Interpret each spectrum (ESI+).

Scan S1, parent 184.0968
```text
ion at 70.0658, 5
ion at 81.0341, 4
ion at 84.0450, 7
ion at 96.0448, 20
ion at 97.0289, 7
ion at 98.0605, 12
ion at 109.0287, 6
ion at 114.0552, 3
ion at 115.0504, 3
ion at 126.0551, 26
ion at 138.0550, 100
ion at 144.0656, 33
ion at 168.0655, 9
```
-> Ion formula C9H14NO3+; adduct and structure open. Estimated probability 0.99. Elutes at 2.7 min.
Assigned peaks: 70.0658 = C4H8N+; 81.0341 = C5H5O+; 84.0450 = C4H6NO+; 96.0448 = C5H6NO+ (C4H8O2 lost); 97.0289 = C5H5O2+ (C4H9NO lost); 98.0605 = C5H8NO+ (C4H6O2 lost); 109.0287 = C6H5O2+ (C3H9NO lost); 126.0551 = C6H8NO2+ (C3H6O lost); 138.0550 = C7H8NO2+ (C2H6O lost); 144.0656 = C6H10NO3+ (C3H4 lost); 168.0655 = C8H10NO3+ (CH4 lost)

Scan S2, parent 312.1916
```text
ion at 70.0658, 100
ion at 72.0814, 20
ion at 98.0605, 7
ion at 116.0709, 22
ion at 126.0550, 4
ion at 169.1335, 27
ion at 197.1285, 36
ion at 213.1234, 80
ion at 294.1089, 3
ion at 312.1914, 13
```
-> Putatively Val-pro-pro (C15H25N3O4, [M+H]+): C1CCC(C(=O)N2CCCC2C(=O)O)N1C(=O)C(N)C(C)C. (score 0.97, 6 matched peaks). Elutes at 2.7 min.
Assigned peaks: 70.0658 = C4H8N+ pyrrolinium (proline/pyrrolidine immonium); 72.0814 = C4H10N+ valine immonium; 116.0709 = C5H10NO2+ (*N1CCCC1C(=O)O); 169.1335 = C9H17N2O+ (*C1CCCN1C(=O)C(N)C(C)C); 197.1285 = C10H17N2O2+ (*C(=O)C1CCCN1C(=O)C(N)C(C)C); 213.1234 = C10H17N2O3+ (*N1CCCC1C(=O)N1CCCC1C(=O)O); 312.1914 = precursor

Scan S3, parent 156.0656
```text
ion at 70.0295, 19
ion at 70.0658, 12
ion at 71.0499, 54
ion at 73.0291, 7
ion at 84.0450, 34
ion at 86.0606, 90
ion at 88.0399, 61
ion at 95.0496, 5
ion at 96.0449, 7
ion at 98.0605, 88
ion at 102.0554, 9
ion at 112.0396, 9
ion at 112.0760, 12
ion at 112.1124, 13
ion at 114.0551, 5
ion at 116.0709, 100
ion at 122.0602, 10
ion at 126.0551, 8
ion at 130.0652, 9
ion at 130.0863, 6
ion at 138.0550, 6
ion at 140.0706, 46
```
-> Ion formula C7H10NO3+; adduct and structure open. Estimated probability 1.00. Elutes at 2.7 min.
Assigned peaks: 70.0295 = C3H4NO+ (C4H6O2 lost); 70.0658 = C4H8N+ (C3H2O3 lost); 71.0499 = C4H7O+ (C3H3NO2 lost); 73.0291 = C3H5O2+ (C4H5NO lost); 84.0450 = C4H6NO+ (C3H4O2 lost); 86.0606 = C4H8NO+ (C3H2O2 lost); 88.0399 = C3H6NO2+ (C4H4O lost); 95.0496 = C6H7O+ (CH3NO2 lost); 96.0449 = C5H6NO+ (C2H4O2 lost); 98.0605 = C5H8NO+ (C2H2O2 lost); 102.0554 = C4H8NO2+ (C3H2O lost); 112.0396 = C5H6NO2+ (C2H4O lost); 112.0760 = C6H10NO+ (CO2 lost); 114.0551 = C5H8NO2+ (C2H2O lost); 126.0551 = C6H8NO2+ (CH2O lost); 138.0550 = C7H8NO2+ (H2O lost)

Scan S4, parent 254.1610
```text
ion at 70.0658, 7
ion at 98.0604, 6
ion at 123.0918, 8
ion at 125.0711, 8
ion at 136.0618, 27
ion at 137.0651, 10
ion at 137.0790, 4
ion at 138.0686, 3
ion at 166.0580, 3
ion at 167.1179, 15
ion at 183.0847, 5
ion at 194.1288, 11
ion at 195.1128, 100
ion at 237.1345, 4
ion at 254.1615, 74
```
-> Ion formula C11H20N5O2+; adduct and structure open. Estimated probability 1.00. Elutes at 2.7 min.
Assigned peaks: 70.0658 = C4H8N+; 98.0604 = C5H8NO+; 123.0918 = C7H11N2+; 125.0711 = C6H9N2O+; 136.0618 = C5H6N5+; 167.1179 = C9H15N2O+ (C2H5N3O lost); 194.1288 = C10H16N3O+ (CH4N2O lost); 195.1128 = C10H15N2O2+ (CH5N3 lost); 237.1345 = C11H17N4O2+ (NH3 lost); 254.1615 = precursor

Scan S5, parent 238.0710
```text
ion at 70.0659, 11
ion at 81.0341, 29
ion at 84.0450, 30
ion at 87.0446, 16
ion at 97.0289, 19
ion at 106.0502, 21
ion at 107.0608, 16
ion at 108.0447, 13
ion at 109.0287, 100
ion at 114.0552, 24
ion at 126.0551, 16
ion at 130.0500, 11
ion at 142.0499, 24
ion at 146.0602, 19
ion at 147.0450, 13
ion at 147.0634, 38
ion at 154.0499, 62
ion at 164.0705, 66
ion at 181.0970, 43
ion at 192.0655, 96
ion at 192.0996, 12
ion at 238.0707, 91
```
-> Ion formula C11H12NO5+; adduct and structure open. Class: Carboxylic acids and derivatives. Estimated probability 1.00. Elutes at 2.8 min.
Assigned peaks: 70.0659 = C4H8N+; 81.0341 = C5H5O+; 84.0450 = C4H6NO+; 87.0446 = C4H7O2+; 97.0289 = C5H5O2+; 106.0502 = C3H8NO3+; 108.0447 = C6H6NO+; 109.0287 = C6H5O2+; 114.0552 = C5H8NO2+; 126.0551 = C6H8NO2+; 130.0500 = C5H8NO3+; 142.0499 = C6H8NO3+ (C5H4O2 lost); 146.0602 = C9H8NO+ (C2H4O4 lost); 147.0450 = C9H7O2+ (C2H5NO3 lost); 154.0499 = C7H8NO3+ (C4H4O2 lost); 164.0705 = C9H10NO2+ (C2H2O3 lost); 192.0655 = C10H10NO3+ (CH2O2 lost); 238.0707 = precursor

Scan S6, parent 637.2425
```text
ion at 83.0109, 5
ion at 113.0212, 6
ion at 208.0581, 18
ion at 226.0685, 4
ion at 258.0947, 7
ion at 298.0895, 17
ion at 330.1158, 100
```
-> Ion formula C24H42N2NaO16+; adduct and structure open. Estimated probability 0.96. Elutes at 2.8 min.
Assigned peaks: 83.0109 = C2H4NaO2+; 113.0212 = C3H6NaO3+; 208.0581 = C8H11NNaO4+; 258.0947 = C9H17NNaO6+; 298.0895 = C11H17NNaO7+; 330.1158 = C12H21NNaO8+

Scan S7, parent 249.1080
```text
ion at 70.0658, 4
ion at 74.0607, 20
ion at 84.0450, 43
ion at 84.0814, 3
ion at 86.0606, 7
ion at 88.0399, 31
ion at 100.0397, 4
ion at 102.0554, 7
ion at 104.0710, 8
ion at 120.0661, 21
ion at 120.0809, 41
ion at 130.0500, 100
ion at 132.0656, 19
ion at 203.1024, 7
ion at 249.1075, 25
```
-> Ion C9H17N2O6+, likely [M+H]+ of C9H16N2O6; structure open. Estimated probability 0.99. Elutes at 2.8 min.
Assigned peaks: 74.0607 = C3H8NO+; 84.0450 = C4H6NO+; 86.0606 = C4H8NO+; 88.0399 = C3H6NO2+; 102.0554 = C4H8NO2+; 104.0710 = C4H10NO2+; 120.0661 = C4H10NO3+; 120.0809 = C8H10N+; 130.0500 = C5H8NO3+; 132.0656 = C5H10NO3+; 203.1024 = C8H15N2O4+ (CH2O2 lost); 249.1075 = precursor

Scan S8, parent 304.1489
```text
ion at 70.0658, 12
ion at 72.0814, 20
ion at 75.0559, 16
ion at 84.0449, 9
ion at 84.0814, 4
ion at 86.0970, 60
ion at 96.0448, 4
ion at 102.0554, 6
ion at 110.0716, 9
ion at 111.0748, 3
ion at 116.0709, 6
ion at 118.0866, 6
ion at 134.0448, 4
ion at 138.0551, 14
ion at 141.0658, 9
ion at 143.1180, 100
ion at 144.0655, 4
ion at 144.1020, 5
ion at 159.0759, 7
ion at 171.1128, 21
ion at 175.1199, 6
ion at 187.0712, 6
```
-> Ion C12H22N3O6+, likely [M+H]+ of C12H21N3O6; structure open. Estimated probability 0.97. Elutes at 2.8 min.
Assigned peaks: 70.0658 = C4H8N+; 72.0814 = C4H10N+; 75.0559 = C2H7N2O+; 84.0449 = C4H6NO+; 84.0814 = C5H10N+; 86.0970 = C5H12N+; 96.0448 = C5H6NO+; 102.0554 = C4H8NO2+; 110.0716 = C5H8N3+; 116.0709 = C5H10NO2+; 118.0866 = C5H12NO2+; 134.0448 = C4H8NO4+; 138.0551 = C7H8NO2+; 141.0658 = C6H9N2O2+; 143.1180 = C7H15N2O+; 144.0655 = C6H10NO3+; 144.1020 = C7H14NO2+; 159.0759 = C6H11N2O3+; 171.1128 = C8H15N2O2+; 187.0712 = C7H11N2O4+
Candidates for C12H21N3O6 [M+H]+, with the chance of each: 9% Gly-Ile-Asp, CCC(C)C(NC(=O)CN)C(=O)NC(CC(=O)O)C(=O)O; 4% Gly-Leu-Asp, CC(C)CC(NC(=O)CN)C(=O)NC(CC(=O)O)C(=O)O; 87% not listed

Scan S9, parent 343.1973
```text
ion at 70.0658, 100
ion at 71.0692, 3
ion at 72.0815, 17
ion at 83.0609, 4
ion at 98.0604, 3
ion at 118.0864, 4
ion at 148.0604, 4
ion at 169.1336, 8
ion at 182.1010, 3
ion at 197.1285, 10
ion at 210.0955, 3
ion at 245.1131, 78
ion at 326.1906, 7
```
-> Ion C15H27N4O5+, likely [M+H]+ of C15H26N4O5; structure open. Estimated probability 0.90. Elutes at 2.8 min.
Assigned peaks: 70.0658 = C4H8N+; 72.0815 = C4H10N+; 148.0604 = C5H10NO4+; 169.1336 = C9H17N2O+; 197.1285 = C10H17N2O2+; 245.1131 = C10H17N2O5+ (C5H10N2 lost)
Candidates for C15H26N4O5 [M+H]+, with the chance of each: 20% Gln-Pro-Val, CC(C)C(NC(=O)C1CCCN1C(=O)C(N)CCC(N)=O)C(=O)O; 80% not listed

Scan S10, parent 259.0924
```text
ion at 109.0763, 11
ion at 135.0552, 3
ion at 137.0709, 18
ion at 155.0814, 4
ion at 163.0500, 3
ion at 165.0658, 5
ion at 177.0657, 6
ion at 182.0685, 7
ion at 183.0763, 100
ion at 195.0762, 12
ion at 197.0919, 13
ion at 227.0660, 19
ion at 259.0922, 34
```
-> Ion C10H15N2O6+, likely [M+H]+ of C10H14N2O6; structure open. Estimated probability 0.93. Elutes at 2.8 min.
Assigned peaks: 109.0763 = C6H9N2+; 137.0709 = C7H9N2O+; 155.0814 = C7H11N2O2+; 165.0658 = C8H9N2O2+ (C2H6O4 lost); 177.0657 = C9H9N2O2+ (CH6O4 lost); 183.0763 = C8H11N2O3+ (C2H4O3 lost); 195.0762 = C9H11N2O3+ (CH2O2 + H2O lost); 197.0919 = C9H13N2O3+ (CH2O3 lost); 227.0660 = C9H11N2O5+ (CH4O lost); 259.0922 = precursor

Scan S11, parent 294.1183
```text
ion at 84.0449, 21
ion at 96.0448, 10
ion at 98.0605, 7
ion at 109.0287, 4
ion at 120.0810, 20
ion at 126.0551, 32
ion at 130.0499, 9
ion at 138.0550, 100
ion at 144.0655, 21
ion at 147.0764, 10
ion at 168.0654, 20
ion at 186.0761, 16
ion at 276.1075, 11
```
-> Level 2: N-Acetylmuramic Acid | C11H19NO8 | [M+H]+ | CC(=O)NC1C(O)OC(CO)C(O)C1OC(C)C(=O)O. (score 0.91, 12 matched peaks). Elutes at 2.8 min.
Assigned peaks: 84.0449 = C4H6NO+; 96.0448 = C5H6NO+; 98.0605 = C5H8NO+; 109.0287 = C6H5O2+; 126.0551 = C6H8NO2+; 138.0550 = C7H8NO2+; 144.0655 = C6H10NO3+; 168.0654 = C8H10NO3+; 186.0761 = C8H12NO4+; 276.1075 = C11H18NO7+ (H2O lost)

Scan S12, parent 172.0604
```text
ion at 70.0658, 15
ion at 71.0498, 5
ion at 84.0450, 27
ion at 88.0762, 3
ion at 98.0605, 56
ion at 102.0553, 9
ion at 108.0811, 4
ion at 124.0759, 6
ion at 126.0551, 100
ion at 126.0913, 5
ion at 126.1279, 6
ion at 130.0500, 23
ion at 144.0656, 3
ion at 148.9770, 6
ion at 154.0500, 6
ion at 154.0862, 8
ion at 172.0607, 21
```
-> Ion formula C7H10NO4+; adduct and structure open. Estimated probability 1.00. Elutes at 2.9 min.
Assigned peaks: 70.0658 = C4H8N+; 71.0498 = C4H7O+; 84.0450 = C4H6NO+ (C3H4O3 lost); 98.0605 = C5H8NO+ (C2H2O3 lost); 102.0553 = C4H8NO2+ (C3H2O2 lost); 126.0551 = C6H8NO2+ (CH2O2 lost); 130.0500 = C5H8NO3+ (C2H2O lost); 154.0500 = C7H8NO3+ (H2O lost); 172.0607 = precursor
Candidates, with the chance of each: 7% N-acetyl-dl-glutamic acid, CC(=O)NC(CCC(=O)O)C(=O)O as [M+H-H2O]+; 6% CC(=O)C(=O)NC(C(=O)O)C(C)O as [M+H-H2O]+ (in silico); 6% 2-(ethynylamino)pentanedioic acid, C#CNC(CCC(=O)O)C(=O)O as [M+H]+; 4% 1-oxaldehydoylpyrrolidine-2-carboxylic acid, O=CC(=O)N1CCCC1C(=O)O as [M+H]+; 77% not listed

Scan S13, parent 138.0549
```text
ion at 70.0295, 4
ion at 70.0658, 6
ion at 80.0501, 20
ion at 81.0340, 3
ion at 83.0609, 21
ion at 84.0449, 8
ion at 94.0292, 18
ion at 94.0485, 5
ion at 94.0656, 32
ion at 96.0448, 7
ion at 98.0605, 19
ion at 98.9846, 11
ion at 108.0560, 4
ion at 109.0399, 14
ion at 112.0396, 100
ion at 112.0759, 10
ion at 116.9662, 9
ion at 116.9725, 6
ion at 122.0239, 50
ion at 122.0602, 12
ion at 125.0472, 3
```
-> Ion formula C7H8NO2+; adduct and structure open. Estimated probability 0.99. Elutes at 2.9 min.
Assigned peaks: 80.0501 = C5H6N+ (C2H2O2 lost); 84.0449 = C4H6NO+ (C3H2O lost); 94.0292 = C5H4NO+ (C2H4O lost); 94.0656 = C6H8N+ (CO2 lost); 96.0448 = C5H6NO+ (C2H2O lost); 112.0396 = C5H6NO2+ (C2H2 lost); 122.0239 = C6H4NO2+ (CH4 lost)

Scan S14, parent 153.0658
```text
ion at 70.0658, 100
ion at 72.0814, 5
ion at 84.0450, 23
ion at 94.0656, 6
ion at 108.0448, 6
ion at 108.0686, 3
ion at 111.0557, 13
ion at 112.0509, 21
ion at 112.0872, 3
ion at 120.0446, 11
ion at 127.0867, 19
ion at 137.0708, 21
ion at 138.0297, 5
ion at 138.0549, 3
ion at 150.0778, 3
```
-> Ion formula C7H9N2O2+; adduct and structure open. Estimated probability 0.99. Elutes at 2.9 min.
Assigned peaks: 70.0658 = C4H8N+ (C3HNO2 lost); 84.0450 = C4H6NO+ (C3H3NO lost); 94.0656 = C6H8N+ (CHNO2 lost); 108.0448 = C6H6NO+ (CH3NO lost); 111.0557 = C5H7N2O+ (C2H2O lost)

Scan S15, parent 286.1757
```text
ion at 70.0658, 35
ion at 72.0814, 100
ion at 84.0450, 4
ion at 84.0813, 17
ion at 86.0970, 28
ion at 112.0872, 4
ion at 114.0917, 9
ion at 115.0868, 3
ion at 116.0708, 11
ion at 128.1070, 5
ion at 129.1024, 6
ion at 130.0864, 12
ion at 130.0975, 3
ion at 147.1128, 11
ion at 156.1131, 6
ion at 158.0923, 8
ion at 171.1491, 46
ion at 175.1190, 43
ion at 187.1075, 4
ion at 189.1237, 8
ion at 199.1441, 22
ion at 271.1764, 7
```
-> Ion C13H24N3O4+, likely [M+H]+ of C13H23N3O4; structure open. Estimated probability 0.97. Elutes at 3.0 min.
Assigned peaks: 70.0658 = C4H8N+; 72.0814 = C4H10N+; 84.0813 = C5H10N+; 86.0970 = C5H12N+; 112.0872 = C5H10N3+; 114.0917 = C6H12NO+; 116.0708 = C5H10NO2+; 128.1070 = C7H14NO+; 129.1024 = C6H13N2O+; 130.0864 = C6H12NO2+; 147.1128 = C6H15N2O2+; 156.1131 = C7H14N3O+; 158.0923 = C6H12N3O2+; 171.1491 = C9H19N2O+; 189.1237 = C8H17N2O3+ (C5H7NO lost); 199.1441 = C10H19N2O2+ (C3H5NO2 lost)

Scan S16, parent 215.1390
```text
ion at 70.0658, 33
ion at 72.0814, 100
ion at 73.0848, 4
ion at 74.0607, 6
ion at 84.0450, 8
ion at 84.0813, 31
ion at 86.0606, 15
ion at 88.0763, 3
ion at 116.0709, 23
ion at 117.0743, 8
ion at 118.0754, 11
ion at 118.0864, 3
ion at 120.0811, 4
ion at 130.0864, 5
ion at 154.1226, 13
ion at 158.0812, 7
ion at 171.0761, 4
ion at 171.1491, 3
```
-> Ion C10H19N2O3+, likely [M+H]+ of C10H18N2O3; structure open. Estimated probability 0.97. Elutes at 3.1 min.
Assigned peaks: 70.0658 = C4H8N+; 72.0814 = C4H10N+; 74.0607 = C3H8NO+; 84.0450 = C4H6NO+; 84.0813 = C5H10N+; 86.0606 = C4H8NO+; 116.0709 = C5H10NO2+ (C5H9NO lost); 130.0864 = C6H12NO2+ (C4H7NO lost); 154.1226 = C9H16NO+ (CH3NO2 lost); 158.0812 = C7H12NO3+ (C3H7N lost)

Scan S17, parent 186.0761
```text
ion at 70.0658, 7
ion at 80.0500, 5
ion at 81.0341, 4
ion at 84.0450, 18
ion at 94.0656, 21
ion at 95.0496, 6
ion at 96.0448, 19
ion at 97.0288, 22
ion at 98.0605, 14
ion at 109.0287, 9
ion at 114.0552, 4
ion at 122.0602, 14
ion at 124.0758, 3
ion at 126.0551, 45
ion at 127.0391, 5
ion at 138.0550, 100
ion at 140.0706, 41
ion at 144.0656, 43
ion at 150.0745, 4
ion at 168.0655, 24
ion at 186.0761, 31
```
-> Ion formula C8H12NO4+; adduct and structure open. Estimated probability 1.00. Elutes at 3.1 min.
Assigned peaks: 70.0658 = C4H8N+; 80.0500 = C5H6N+; 81.0341 = C5H5O+; 84.0450 = C4H6NO+; 94.0656 = C6H8N+ (C2H4O4 lost); 95.0496 = C6H7O+ (C2H5NO3 lost); 96.0448 = C5H6NO+ (C3H6O3 lost); 97.0288 = C5H5O2+ (C3H7NO2 lost); 98.0605 = C5H8NO+ (C3H4O3 lost); 109.0287 = C6H5O2+ (C2H7NO2 lost); 114.0552 = C5H8NO2+ (C3H4O2 lost); 122.0602 = C7H8NO+ (CH2O2 + H2O lost); 126.0551 = C6H8NO2+ (C2H4O2 lost); 127.0391 = C6H7O3+ (C2H5NO lost); 138.0550 = C7H8NO2+ (CH4O2 lost); 140.0706 = C7H10NO2+ (CH2O2 lost); 144.0656 = C6H10NO3+ (C2H2O lost); 168.0655 = C8H10NO3+ (H2O lost); 186.0761 = precursor

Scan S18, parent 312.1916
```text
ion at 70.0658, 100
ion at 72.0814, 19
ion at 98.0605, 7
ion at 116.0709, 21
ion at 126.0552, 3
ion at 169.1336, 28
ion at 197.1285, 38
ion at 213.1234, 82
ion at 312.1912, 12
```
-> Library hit: Val-pro-pro; C15H25N3O4; [M+H]+; C(C)(C)C(N)C(=O)N1CCCC1C(=O)N1CCCC1C(=O)O. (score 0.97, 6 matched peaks). Elutes at 3.1 min.
Assigned peaks: 70.0658 = C4H8N+ pyrrolinium (proline/pyrrolidine immonium); 72.0814 = C4H10N+ valine immonium; 116.0709 = C5H10NO2+ (*N1CCCC1C(=O)O); 169.1336 = C9H17N2O+ (*C1CCCN1C(=O)C(N)C(C)C); 197.1285 = C10H17N2O2+ (*C(=O)C1CCCN1C(=O)C(N)C(C)C); 213.1234 = C10H17N2O3+ (*N1CCCC1C(=O)N1CCCC1C(=O)O); 312.1912 = precursor

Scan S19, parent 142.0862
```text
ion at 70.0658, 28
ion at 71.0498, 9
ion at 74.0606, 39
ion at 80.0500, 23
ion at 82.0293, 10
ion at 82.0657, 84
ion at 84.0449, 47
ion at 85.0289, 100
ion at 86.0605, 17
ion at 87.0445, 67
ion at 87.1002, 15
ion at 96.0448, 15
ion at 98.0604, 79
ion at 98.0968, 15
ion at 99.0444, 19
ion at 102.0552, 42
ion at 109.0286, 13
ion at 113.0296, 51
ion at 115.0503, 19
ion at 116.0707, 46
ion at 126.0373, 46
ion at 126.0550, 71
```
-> Ion formula C7H12NO2+; adduct and structure open. Estimated probability 0.94. Elutes at 3.2 min.
Assigned peaks: 70.0658 = C4H8N+ (C3H4O2 lost); 71.0498 = C4H7O+ (C3H5NO lost); 74.0606 = C3H8NO+ (C4H4O lost); 80.0500 = C5H6N+ (C2H6O2 lost); 82.0293 = C4H4NO+ (C3H8O lost); 82.0657 = C5H8N+ (C2H4O2 lost); 84.0449 = C4H6NO+ (C3H6O lost); 85.0289 = C4H5O2+ (C3H7N lost); 86.0605 = C4H8NO+ (C3H4O lost); 87.0445 = C4H7O2+ (C3H5N lost); 96.0448 = C5H6NO+ (C2H6O lost); 98.0604 = C5H8NO+ (C2H4O lost); 98.0968 = C6H12N+ (CO2 lost); 99.0444 = C5H7O2+ (C2H5N lost); 102.0552 = C4H8NO2+ (C3H4 lost); 116.0707 = C5H10NO2+ (C2H2 lost); 126.0550 = C6H8NO2+ (CH4 lost)

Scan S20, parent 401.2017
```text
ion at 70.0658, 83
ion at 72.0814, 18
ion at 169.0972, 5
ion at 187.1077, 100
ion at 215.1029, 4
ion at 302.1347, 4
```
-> Ion C17H29N4O7+, likely [M+H]+ of C17H28N4O7; structure open. Estimated probability 0.94. Elutes at 3.2 min.
Assigned peaks: 70.0658 = C4H8N+; 72.0814 = C4H10N+; 169.0972 = C8H13N2O2+; 187.1077 = C8H15N2O3+; 302.1347 = C12H20N3O6+ (C5H9NO lost)
Candidates for C17H28N4O7 [M+H]+, with the chance of each: 16% CC(NC(=O)C1CCCN1C(=O)C(CC(=O)O)NC(=O)C(N)C(C)C)C(=O)O (in silico); 84% not listed

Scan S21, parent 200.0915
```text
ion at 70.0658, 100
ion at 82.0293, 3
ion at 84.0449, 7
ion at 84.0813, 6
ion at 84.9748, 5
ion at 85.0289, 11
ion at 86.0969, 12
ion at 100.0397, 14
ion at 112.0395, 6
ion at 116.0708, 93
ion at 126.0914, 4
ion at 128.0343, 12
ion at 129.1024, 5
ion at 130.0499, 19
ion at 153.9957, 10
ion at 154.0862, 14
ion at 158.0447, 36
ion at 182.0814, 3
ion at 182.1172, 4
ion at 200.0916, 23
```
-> Ion C9H14NO4+, likely [M+H]+ of C9H13NO4; structure open. Estimated probability 0.94. Elutes at 3.2 min.
Assigned peaks: 70.0658 = C4H8N+; 84.0449 = C4H6NO+; 84.0813 = C5H10N+; 85.0289 = C4H5O2+; 86.0969 = C5H12N+; 100.0397 = C4H6NO2+; 112.0395 = C5H6NO2+ (C4H8O2 lost); 116.0708 = C5H10NO2+ (C4H4O2 lost); 128.0343 = C5H6NO3+ (C4H8O lost); 130.0499 = C5H8NO3+ (C4H6O lost); 154.0862 = C8H12NO2+ (CH2O2 lost); 158.0447 = C6H8NO4+ (C3H6 lost); 200.0916 = precursor
Candidates for C9H13NO4 [M+H]+, with the chance of each: 8% 1-(4-oxobutanoyl)pyrrolidine-2-carboxylic acid, O=CCCC(=O)N1CCCC1C(=O)O; 4% 1-(3-oxobutanoyl)pyrrolidine-2-carboxylic acid, CC(=O)CC(=O)N1CCCC1C(=O)O (in silico); 88% not listed

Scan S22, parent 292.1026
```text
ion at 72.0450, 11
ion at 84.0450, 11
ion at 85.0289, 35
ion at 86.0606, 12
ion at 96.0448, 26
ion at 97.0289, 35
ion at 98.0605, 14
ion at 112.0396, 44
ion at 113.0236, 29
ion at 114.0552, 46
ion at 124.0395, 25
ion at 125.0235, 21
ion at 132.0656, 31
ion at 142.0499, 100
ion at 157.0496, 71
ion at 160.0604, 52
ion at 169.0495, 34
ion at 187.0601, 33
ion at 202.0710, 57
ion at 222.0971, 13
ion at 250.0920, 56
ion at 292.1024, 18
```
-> Ion formula C11H18NO8+; adduct and structure open. Estimated probability 1.00. Elutes at 3.3 min.
Assigned peaks: 72.0450 = C3H6NO+; 84.0450 = C4H6NO+; 85.0289 = C4H5O2+; 86.0606 = C4H8NO+; 96.0448 = C5H6NO+; 97.0289 = C5H5O2+; 98.0605 = C5H8NO+; 112.0396 = C5H6NO2+; 113.0236 = C5H5O3+; 114.0552 = C5H8NO2+; 124.0395 = C6H6NO2+; 125.0235 = C6H5O3+; 132.0656 = C5H10NO3+; 142.0499 = C6H8NO3+; 157.0496 = C7H9O4+; 160.0604 = C6H10NO4+; 169.0495 = C8H9O4+; 187.0601 = C8H11O5+; 202.0710 = C8H12NO5+ (C3H6O3 lost); 222.0971 = C8H16NO6+ (C3H2O2 lost); 250.0920 = C9H16NO7+ (C2H2O lost); 292.1024 = precursor

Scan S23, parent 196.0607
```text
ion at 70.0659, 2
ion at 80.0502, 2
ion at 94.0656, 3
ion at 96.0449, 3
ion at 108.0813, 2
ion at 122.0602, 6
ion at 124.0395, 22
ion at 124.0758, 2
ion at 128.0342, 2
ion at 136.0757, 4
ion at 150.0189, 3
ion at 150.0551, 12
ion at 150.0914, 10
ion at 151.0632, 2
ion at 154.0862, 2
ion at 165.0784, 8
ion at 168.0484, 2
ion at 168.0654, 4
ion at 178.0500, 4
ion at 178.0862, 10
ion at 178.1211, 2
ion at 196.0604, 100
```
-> Ion formula C9H10NO4+; adduct and structure open. Estimated probability 1.00. Elutes at 3.3 min.
Assigned peaks: 80.0502 = C5H6N+; 94.0656 = C6H8N+; 96.0449 = C5H6NO+; 108.0813 = C7H10N+ (C2O4 lost); 122.0602 = C7H8NO+ (C2H2O3 lost); 124.0395 = C6H6NO2+ (C3H4O2 lost); 124.0758 = C7H10NO+ (C2O3 lost); 128.0342 = C5H6NO3+ (C4H4O lost); 150.0189 = C7H4NO3+ (C2H6O lost); 150.0551 = C8H8NO2+ (CH2O2 lost); 151.0632 = C8H9NO2+•; 168.0654 = C8H10NO3+ (CO lost); 178.0500 = C9H8NO3+ (H2O lost); 196.0604 = precursor

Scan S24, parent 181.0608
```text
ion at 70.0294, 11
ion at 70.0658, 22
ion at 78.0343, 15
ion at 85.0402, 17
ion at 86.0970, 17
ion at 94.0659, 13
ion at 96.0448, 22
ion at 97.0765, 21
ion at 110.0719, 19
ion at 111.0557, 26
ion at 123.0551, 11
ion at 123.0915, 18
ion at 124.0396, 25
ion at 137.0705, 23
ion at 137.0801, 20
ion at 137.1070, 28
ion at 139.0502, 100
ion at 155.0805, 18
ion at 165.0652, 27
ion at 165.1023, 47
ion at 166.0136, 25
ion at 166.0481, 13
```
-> Ion formula C8H9N2O3+; adduct and structure open. Estimated probability 0.98. Elutes at 3.3 min.
Assigned peaks: 70.0294 = C3H4NO+; 78.0343 = C5H4N+; 85.0402 = C3H5N2O+ (C5H4O2 lost); 94.0659 = C6H8N+ (C2HNO3 lost); 96.0448 = C5H6NO+ (C3H3NO2 lost); 97.0765 = C5H9N2+ (C3O3 lost); 111.0557 = C5H7N2O+ (C3H2O2 lost); 123.0551 = C6H7N2O+ (C2H2O2 lost); 124.0396 = C6H6NO2+ (C2H3NO lost); 137.0705 = C7H9N2O+ (CO2 lost); 139.0502 = C6H7N2O2+ (C2H2O lost)

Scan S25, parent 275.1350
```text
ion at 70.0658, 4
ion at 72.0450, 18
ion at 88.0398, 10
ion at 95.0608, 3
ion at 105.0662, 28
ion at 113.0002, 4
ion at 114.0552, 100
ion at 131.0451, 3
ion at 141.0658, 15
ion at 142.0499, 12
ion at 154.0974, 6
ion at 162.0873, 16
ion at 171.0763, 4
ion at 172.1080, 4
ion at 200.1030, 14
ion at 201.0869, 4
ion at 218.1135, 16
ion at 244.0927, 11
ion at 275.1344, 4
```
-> Ion C10H19N4O5+, likely [M+H]+ of C10H18N4O5; structure open. Estimated probability 0.99. Elutes at 3.3 min.
Assigned peaks: 72.0450 = C3H6NO+; 88.0398 = C3H6NO2+; 105.0662 = C3H9N2O2+; 114.0552 = C5H8NO2+; 141.0658 = C6H9N2O2+; 142.0499 = C6H8NO3+; 154.0974 = C7H12N3O+; 162.0873 = C5H12N3O3+; 171.0763 = C7H11N2O3+; 200.1030 = C8H14N3O3+ (C2H5NO2 lost); 201.0869 = C8H13N2O4+ (C2H6N2O lost); 218.1135 = C8H16N3O4+ (C2H3NO lost); 244.0927 = C9H14N3O5+ (CH5N lost); 275.1344 = precursor

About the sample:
Source: Streptomyces clavuligerus
Strain: ATCC 27064
Genotype: wild type
Dataset: Streptomyces clavuligerus Lab
